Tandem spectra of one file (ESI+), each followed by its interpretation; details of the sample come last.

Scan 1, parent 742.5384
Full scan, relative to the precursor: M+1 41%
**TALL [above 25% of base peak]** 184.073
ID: C41H77NO8P+; most likely C41H76NO8P as [M+H]+. No structure assigned. Elutes at 8.8 min. CE 30.
Assigned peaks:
m/z 184.073 C5H15NO4P+

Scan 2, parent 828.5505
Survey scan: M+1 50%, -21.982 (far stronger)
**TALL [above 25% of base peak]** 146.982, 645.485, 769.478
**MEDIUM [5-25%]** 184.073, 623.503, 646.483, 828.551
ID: C46H80NNaO8P+; most likely C46H80NO8P as [M+Na]+. No structure assigned. Elutes at 8.8 min. CE 30.
Assigned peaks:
m/z 146.982 C2H5NaO4P+
m/z 623.503 C41H67O4+
m/z 769.478 C43H71NaO8P+ (C3H9N lost)
m/z 828.551 C46H80NNaO8P+ precursor

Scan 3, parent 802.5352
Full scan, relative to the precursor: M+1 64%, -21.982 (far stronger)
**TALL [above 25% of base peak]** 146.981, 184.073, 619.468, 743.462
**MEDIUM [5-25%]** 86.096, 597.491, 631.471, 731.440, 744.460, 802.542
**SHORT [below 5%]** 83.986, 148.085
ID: C44H78NNaO8P+; most likely C44H78NO8P as [M+Na]+. No structure assigned. Class: Glycerophospholipids. Elutes at 8.8 min. CE 30.
Assigned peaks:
m/z 86.096 C5H12N+
m/z 146.981 C2H5NaO4P+
m/z 597.491 C42H63NO+•
m/z 631.471 C42H63O4+ (C2H15NNaO4P lost)
m/z 743.462 C41H69NaO8P+ (C3H9N lost)
m/z 802.542 C44H78NNaO8P+ precursor

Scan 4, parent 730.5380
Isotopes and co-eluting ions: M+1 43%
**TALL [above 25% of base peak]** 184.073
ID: Composition C40H77NO8P+; not identified further. Elutes at 8.8 min. CE 30.
Assigned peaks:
m/z 184.073 C5H15NO4P+

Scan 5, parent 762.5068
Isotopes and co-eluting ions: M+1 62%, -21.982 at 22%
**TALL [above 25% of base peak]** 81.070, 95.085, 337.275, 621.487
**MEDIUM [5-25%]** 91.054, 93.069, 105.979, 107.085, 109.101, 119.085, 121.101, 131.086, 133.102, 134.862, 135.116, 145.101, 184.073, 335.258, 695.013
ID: Composition C43H73NO8P+; not identified further. Elutes at 8.7 min. CE 30.
Assigned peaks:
m/z 81.070 C6H9+
m/z 91.054 C7H7+
m/z 93.069 C7H9+
m/z 95.085 C7H11+
m/z 107.085 C8H11+
m/z 109.101 C8H13+
m/z 119.085 C9H11+
m/z 121.101 C9H13+
m/z 131.086 C10H11+
m/z 133.102 C10H13+
m/z 135.116 C10H15+
m/z 145.101 C11H13+
m/z 184.073 C5H15NO4P+
m/z 335.258 C21H35O3+
m/z 621.487 C41H65O4+ (C2H8NO4P lost)

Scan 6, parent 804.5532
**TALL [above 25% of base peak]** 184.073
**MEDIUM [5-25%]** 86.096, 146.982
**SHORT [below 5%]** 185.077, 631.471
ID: Lipid PC 38:7 (C46H78NO8P, [M+H]+); chains and positions are not fixed. Elutes at 8.8 min. CE 30.
Assigned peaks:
m/z 86.096 C5H12N+
m/z 184.073 C5H15NO4P+

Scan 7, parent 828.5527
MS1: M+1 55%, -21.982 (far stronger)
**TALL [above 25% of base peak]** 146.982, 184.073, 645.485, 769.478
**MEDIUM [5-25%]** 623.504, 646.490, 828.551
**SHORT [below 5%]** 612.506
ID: C46H80NNaO8P+; most likely C46H80NO8P as [M+Na]+. No structure assigned. Class: Glycerophospholipids. Elutes at 8.7 min. CE 30.
Assigned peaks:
m/z 146.982 C2H5NaO4P+
m/z 623.504 C41H67O4+
m/z 769.478 C43H71NaO8P+ (C3H9N lost)
m/z 828.551 C46H80NNaO8P+ precursor

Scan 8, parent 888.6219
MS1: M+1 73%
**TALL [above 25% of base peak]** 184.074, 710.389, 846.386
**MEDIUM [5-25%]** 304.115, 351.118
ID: No annotation. Elutes at 8.8 min. CE 30.

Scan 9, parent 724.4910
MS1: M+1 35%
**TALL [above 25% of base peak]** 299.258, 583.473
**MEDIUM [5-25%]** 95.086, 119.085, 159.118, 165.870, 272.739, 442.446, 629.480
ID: phosphatidylethanolamine; PE 35:5; C40H70NO8P; [M+H]+. Sum composition; the individual chains are not resolved. Elutes at 8.7 min. CE 30.
Assigned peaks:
m/z 95.086 C7H11+
m/z 119.085 C9H11+
m/z 299.258 C18H35O3+
m/z 583.473 C38H63O4+ (C2H8NO4P lost)

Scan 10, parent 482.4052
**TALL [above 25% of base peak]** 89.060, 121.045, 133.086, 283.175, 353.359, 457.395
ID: C25H56NO7+; most likely C25H52O7 as [M+NH4]+. No structure assigned. Elutes at 8.8 min. CE 30.
Assigned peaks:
m/z 283.175 C12H27O7+ (C13H29N lost)
Candidates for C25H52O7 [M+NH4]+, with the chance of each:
CCCCCCCCCCCCCOCCOCCOCCOCCOCCOCCO (0.30)
CCCCCCCCCCCC(C)OCCOCCOCCOCCOCCOCCO (in silico) (0.04)
CC(C)CCCCCCCCCCOCCOCCOCCOCCOCCOCCO (0.03)
not listed (0.63)

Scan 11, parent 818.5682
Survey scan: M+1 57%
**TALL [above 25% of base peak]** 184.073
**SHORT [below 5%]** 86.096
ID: Composition C47H81NO8P+; not identified further. Elutes at 8.8 min. CE 30.
Assigned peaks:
m/z 86.096 C5H12N+
m/z 184.073 C5H15NO4P+

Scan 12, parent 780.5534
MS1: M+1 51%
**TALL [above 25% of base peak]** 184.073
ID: C44H79NO8P+; most likely C44H78NO8P as [M+H]+. No structure assigned. Class: Glycerophospholipids. Elutes at 8.8 min. CE 30.
Assigned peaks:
m/z 184.073 C5H15NO4P+

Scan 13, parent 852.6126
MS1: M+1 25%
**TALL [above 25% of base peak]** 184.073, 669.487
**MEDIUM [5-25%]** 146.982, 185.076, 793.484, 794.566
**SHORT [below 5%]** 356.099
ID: No annotation. Elutes at 8.8 min. CE 30.

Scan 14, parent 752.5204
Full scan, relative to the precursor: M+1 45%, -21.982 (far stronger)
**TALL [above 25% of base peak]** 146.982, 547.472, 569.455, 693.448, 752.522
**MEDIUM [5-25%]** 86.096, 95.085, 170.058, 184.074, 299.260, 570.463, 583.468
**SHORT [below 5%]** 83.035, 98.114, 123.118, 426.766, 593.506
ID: C40H76NNaO8P+; most likely C40H76NO8P as [M+Na]+. No structure assigned. Elutes at 8.7 min. CE 30.
Assigned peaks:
m/z 86.096 C5H12N+
m/z 95.085 C7H11+
m/z 146.982 C2H5NaO4P+
m/z 547.472 C35H63O4+
m/z 569.455 C37H61O4+ (C3H15NNaO4P lost)
m/z 593.506 C37H70O3P+ (C3H6NNaO5 lost)
m/z 752.522 C40H76NNaO8P+ precursor

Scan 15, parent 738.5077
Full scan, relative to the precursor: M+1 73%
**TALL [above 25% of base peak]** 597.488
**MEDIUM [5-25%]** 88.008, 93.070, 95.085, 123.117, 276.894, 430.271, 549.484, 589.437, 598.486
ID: Lipid: PE 36:5 (C41H72NO8P, [M+H]+). Sum composition; the individual chains are not resolved. Elutes at 8.8 min. CE 30.
Assigned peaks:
m/z 93.070 C7H9+
m/z 95.085 C7H11+
m/z 123.117 C9H15+
m/z 430.271 C22H41NO5P+
m/z 589.437 C36H62O4P+ (C5H11NO4 lost)
m/z 597.488 C39H65O4+ (C2H8NO4P lost)

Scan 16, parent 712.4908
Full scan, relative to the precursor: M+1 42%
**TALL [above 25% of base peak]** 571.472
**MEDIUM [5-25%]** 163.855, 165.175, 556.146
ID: Composition C39H71NO8P+; not identified further. Elutes at 8.8 min. CE 30.
Assigned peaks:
m/z 571.472 C37H63O4+ (C2H8NO4P lost)

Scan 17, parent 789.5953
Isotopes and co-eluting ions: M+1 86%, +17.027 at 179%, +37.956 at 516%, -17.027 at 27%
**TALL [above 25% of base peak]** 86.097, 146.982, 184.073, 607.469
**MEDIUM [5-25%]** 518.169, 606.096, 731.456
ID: Unknown. Elutes at 8.8 min. CE 30.

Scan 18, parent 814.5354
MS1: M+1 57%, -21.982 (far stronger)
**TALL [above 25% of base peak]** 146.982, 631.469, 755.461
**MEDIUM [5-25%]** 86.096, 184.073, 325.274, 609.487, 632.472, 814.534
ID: C45H78NNaO8P+; most likely C45H78NO8P as [M+Na]+. No structure assigned. Elutes at 8.7 min. CE 30.
Assigned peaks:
m/z 86.096 C5H12N+
m/z 146.982 C2H5NaO4P+
m/z 325.274 C20H37O3+
m/z 609.487 C40H65O4+
m/z 755.461 C42H69NaO8P+ (C3H9N lost)
m/z 814.534 C45H78NNaO8P+ precursor

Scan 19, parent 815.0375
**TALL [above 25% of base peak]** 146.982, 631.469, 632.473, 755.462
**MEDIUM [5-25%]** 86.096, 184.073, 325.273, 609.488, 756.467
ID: No confident match or formula. Elutes at 8.8 min. CE 30.

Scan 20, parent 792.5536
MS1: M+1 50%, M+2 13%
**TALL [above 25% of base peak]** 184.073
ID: Best ion formula, uncertain: C45H79NO8P+. Elutes at 8.8 min. CE 30.
Assigned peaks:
m/z 184.073 C5H15NO4P+

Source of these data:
Acquired on: Thermo Orbitrap ID-X Tribrid
Run type: pooled QC
Method: positive mode lipidomics, C18
Sample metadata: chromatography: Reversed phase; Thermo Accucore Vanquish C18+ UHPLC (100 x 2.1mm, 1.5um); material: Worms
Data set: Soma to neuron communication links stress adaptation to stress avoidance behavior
